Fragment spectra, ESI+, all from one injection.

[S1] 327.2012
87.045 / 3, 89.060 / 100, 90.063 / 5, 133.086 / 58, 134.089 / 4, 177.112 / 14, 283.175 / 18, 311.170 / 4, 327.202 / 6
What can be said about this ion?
Ion formula C14H31O8+; adduct and structure open. Confidence 1.00. RT = 113 s.
Peak formulas, by exact mass: m/z 327.202 C14H31O8+ precursor | m/z 283.175 C12H27O7+ (loss of C2H4O) | m/z 89.060 C4H9O2+

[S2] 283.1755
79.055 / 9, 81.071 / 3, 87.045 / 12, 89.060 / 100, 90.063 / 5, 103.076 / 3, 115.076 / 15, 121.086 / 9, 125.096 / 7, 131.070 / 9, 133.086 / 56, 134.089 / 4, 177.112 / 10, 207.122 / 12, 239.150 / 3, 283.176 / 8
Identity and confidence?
Tentative: Hexaethylene glycol (C12H26O7, [M+H]+), OCCOCCOCCOCCOCCOCCO, or a close isomer. Co-elutes with S1, which gives this ion as a fragment: possibly formed in the source. RT = 115 s.
Peak formulas, by exact mass: m/z 283.176 C12H27O7+ precursor | m/z 239.150 C10H23O6+ (loss of C2H4O) | m/z 89.060 C4H9O2+ | m/z 87.045 C4H7O2+

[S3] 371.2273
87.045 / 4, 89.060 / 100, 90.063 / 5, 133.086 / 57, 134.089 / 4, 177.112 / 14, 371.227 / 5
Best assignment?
Ion formula C16H35O9+; adduct and structure open. Class: Organooxygen compounds. May be an in-source fragment. Confidence 0.99. RT = 115 s.
Peak formulas, by exact mass: m/z 371.227 C16H35O9+ precursor | m/z 89.060 C4H9O2+

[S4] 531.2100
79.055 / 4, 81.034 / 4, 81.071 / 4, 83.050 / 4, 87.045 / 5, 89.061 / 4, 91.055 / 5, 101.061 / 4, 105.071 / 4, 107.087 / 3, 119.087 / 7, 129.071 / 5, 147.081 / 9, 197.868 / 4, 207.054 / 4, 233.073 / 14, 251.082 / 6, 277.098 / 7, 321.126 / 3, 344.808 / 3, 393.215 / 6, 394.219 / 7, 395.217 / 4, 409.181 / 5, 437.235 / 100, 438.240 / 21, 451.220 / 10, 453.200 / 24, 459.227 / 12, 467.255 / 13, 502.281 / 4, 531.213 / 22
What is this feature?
Unassigned. RT = 118 s

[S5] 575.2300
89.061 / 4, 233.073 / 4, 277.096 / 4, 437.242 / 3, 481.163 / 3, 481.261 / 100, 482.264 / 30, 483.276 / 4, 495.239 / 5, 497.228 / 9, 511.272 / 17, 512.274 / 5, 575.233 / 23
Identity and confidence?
Unknown. RT = 123 s

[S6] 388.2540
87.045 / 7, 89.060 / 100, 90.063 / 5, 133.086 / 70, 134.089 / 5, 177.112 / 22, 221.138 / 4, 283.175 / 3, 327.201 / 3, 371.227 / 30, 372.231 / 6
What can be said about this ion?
Octaethylene glycol, OCCOCCOCCOCCOCCOCCOCCOCCO; C16H34O9, [M+NH4]+. No standard was run. Class: Organooxygen compounds. Confidence 0.90. RT = 124 s.
Structure candidates for C16H34O9 [M+NH4]+, most likely first: Octaethylene glycol, OCCOCCOCCOCCOCCOCCOCCOCCO, p=0.90 | none of these, p=0.10
Peak formulas, by exact mass: m/z 371.227 C16H35O9+ (loss of NH3) | m/z 89.060 C4H9O2+ (piece *CCOCCO) | m/z 87.045 C4H7O2+

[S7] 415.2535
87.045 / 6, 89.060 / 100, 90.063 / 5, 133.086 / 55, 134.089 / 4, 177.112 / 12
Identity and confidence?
Formula C18H38O10, ion [M+H]+. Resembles Nonaethylene glycol (C(COCCOCCOCCOCCOCCO)OCCOCCOCCO) but not peak for peak; possibly an isomer. Class: Organic oxygen compounds > Organooxygen compounds. RT = 124 s.
Peak formulas, by exact mass: m/z 89.060 C4H9O2+ | m/z 87.045 C4H7O2+

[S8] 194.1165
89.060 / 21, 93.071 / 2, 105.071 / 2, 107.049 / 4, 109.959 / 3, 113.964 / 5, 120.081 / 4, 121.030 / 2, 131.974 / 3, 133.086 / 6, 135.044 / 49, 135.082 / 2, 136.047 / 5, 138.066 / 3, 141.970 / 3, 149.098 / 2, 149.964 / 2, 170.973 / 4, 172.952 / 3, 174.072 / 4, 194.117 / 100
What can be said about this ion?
Ion formula C11H16NO2+; adduct and structure open. Confidence 0.99. RT = 129 s.
Peak formulas, by exact mass: m/z 194.117 C11H16NO2+ precursor | m/z 135.082 C9H11O+ (loss of C2H5NO) | m/z 135.044 C8H7O2+ (loss of C3H9N) | m/z 120.081 C8H10N+ (loss of C3H6O2) | m/z 107.049 C7H7O+ (loss of C4H9NO) | m/z 93.071 C7H9+

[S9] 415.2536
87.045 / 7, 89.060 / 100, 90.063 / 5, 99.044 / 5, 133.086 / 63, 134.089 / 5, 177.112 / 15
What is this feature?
Level 3: C18H38O10 | [M+H]+ | Nonaethylene glycol or isomer | OCCOCCOCCOCCOCCOCCOCCOCCOCCO. RT = 130 s.
Peak formulas, by exact mass: m/z 89.060 C4H9O2+ | m/z 87.045 C4H7O2+

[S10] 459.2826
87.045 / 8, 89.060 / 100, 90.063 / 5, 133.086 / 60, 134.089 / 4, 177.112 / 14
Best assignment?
C20H42O11, [M+H]+: decaethylene glycol or an isomer (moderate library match). OCCOCCOCCOCCOCCOCCOCCOCCOCCOCCO. RT = 131 s.
Peak formulas, by exact mass: m/z 89.060 C4H9O2+ | m/z 87.045 C4H7O2+

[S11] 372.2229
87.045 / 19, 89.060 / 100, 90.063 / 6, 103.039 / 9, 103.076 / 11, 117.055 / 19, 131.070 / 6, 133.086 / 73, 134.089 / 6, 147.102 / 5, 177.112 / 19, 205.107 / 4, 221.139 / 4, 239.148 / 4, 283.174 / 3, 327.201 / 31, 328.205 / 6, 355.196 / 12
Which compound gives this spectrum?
C15H34NO9+; most likely C15H30O9 as [M+NH4]+. No structure assigned. Class: Carboxylic acids and derivatives. Confidence 0.97. RT = 131 s.
Structure candidates for C15H30O9 [M+NH4]+, most likely first: O=C(O)CCOCCOCCOCCOCCOCCOCCO, p=0.43 | COC(=O)COCCOCCOCCOCCOCCOCCO, p=0.09 | none of these, p=0.48
Peak formulas, by exact mass: m/z 355.196 C15H31O9+ (loss of NH3) | m/z 327.201 C14H31O8+ (loss of CH3NO) | m/z 147.102 C7H15O3+ | m/z 131.070 C6H11O3+ | m/z 117.055 C5H9O3+ | m/z 103.076 C5H11O2+ | m/z 103.039 C4H7O3+ | m/z 89.060 C4H9O2+ | m/z 87.045 C4H7O2+

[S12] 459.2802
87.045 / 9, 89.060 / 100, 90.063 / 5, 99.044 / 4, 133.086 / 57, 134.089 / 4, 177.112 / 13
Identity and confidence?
[M+H]+ of C20H42O11. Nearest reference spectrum decaethylene glycol, OCCOCCOCCOCCOCCOCCOCCOCCOCCOCCO; the fit is partial, so an isomer is as likely. RT = 137 s.
Peak formulas, by exact mass: m/z 89.060 C4H9O2+ | m/z 87.045 C4H7O2+

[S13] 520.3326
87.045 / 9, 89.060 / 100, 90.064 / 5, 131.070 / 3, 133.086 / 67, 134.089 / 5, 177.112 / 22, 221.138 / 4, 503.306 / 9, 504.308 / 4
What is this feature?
[M+NH4]+, C22H46O12, OCCOCCOCCOCCOCCOCCOCCOCCOCCOCCOCCO, undecaethylene glycol [level 2]. RT = 138 s.
Peak formulas, by exact mass: m/z 503.306 C22H47O12+ (loss of NH3) | m/z 221.138 C10H21O5+ (piece *CCOCCOCCOCCOCCO) | m/z 131.070 C6H11O3+ | m/z 89.060 C4H9O2+ (piece *CCOCCO) | m/z 87.045 C4H7O2+

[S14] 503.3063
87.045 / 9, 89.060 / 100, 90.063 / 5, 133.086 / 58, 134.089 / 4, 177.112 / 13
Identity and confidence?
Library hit: undecaethylene glycol; C22H46O12; [M+H]+; OCCOCCOCCOCCOCCOCCOCCOCCOCCOCCOCCO. Compound class: Organic oxygen compounds > Organooxygen compounds. RT = 138 s.
Peak formulas, by exact mass: m/z 89.060 C4H9O2+ (piece *CCOCCO) | m/z 87.045 C4H7O2+

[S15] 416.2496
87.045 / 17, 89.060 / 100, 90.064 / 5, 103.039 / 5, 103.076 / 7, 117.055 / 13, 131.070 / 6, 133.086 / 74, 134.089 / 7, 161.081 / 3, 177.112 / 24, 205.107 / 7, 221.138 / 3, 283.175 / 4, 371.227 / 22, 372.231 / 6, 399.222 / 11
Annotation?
C17H38NO10+; most likely C17H34O10 as [M+NH4]+. No structure assigned. Confidence 0.91. RT = 139 s.
Structure candidates for C17H34O10 [M+NH4]+, most likely first: O=COCCOCCOCCOCCOCCOCCOCCOCCO (in silico), p=0.20 | none of these, p=0.80
Peak formulas, by exact mass: m/z 399.222 C17H35O10+ (loss of NH3) | m/z 371.227 C16H35O9+ (loss of CH3NO) | m/z 205.107 C9H17O5+ | m/z 131.070 C6H11O3+ | m/z 117.055 C5H9O3+ | m/z 103.076 C5H11O2+ | m/z 103.039 C4H7O3+ | m/z 89.060 C4H9O2+ | m/z 87.045 C4H7O2+

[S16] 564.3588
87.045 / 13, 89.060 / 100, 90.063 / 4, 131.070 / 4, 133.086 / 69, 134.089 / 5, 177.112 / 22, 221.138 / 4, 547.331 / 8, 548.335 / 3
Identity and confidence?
Neutral formula C24H50O13 ([M+NH4]+); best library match dodecaethylene glycol, SMILES OCCOCCOCCOCCOCCOCCOCCOCCOCCOCCOCCOCCO. (Organic oxygen compounds / Organooxygen compounds). RT = 147 s.
Peak formulas, by exact mass: m/z 547.331 C24H51O13+ (loss of NH3) | m/z 221.138 C10H21O5+ (piece *CCOCCOCCOCCOCCO) | m/z 131.070 C6H11O3+ | m/z 89.060 C4H9O2+ (piece *CCOCCO) | m/z 87.045 C4H7O2+

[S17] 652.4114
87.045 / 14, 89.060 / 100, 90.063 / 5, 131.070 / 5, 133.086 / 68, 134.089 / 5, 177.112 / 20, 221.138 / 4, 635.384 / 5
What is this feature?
Formula C28H58O15, ion [M+NH4]+. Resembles HO-PEG14-OH (OCCOCCOCCOCCOCCOCCOCCOCCOCCOCCOCCOCCOCCOCCO) but not peak for peak; possibly an isomer. RT = 152 s.
Peak formulas, by exact mass: m/z 221.138 C10H21O5+ | m/z 131.070 C6H11O3+ | m/z 89.060 C4H9O2+ | m/z 87.045 C4H7O2+

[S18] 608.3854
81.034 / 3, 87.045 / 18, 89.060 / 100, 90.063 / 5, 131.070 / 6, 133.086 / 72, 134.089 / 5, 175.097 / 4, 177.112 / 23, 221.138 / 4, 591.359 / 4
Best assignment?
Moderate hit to HO-PEG13-OH, OCCOCCOCCOCCOCCOCCOCCOCCOCCOCCOCCOCCOCCO; C26H54O14 as [M+NH4]+. The formula is firmer than the structure. RT = 152 s.
Peak formulas, by exact mass: m/z 221.138 C10H21O5+ | m/z 89.060 C4H9O2+ | m/z 87.045 C4H7O2+

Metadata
Organism or sample type: Homo sapiens
Mass spectrometer: Q Exactive
Preparation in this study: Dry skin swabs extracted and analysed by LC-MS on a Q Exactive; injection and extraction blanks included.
This injection: clinical group: post rupture; time: 6 days since placement; material: skin swab, left hip (dry swab)
Title: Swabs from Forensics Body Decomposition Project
Keywords: Corpse, Swab, Decomposition
Accession: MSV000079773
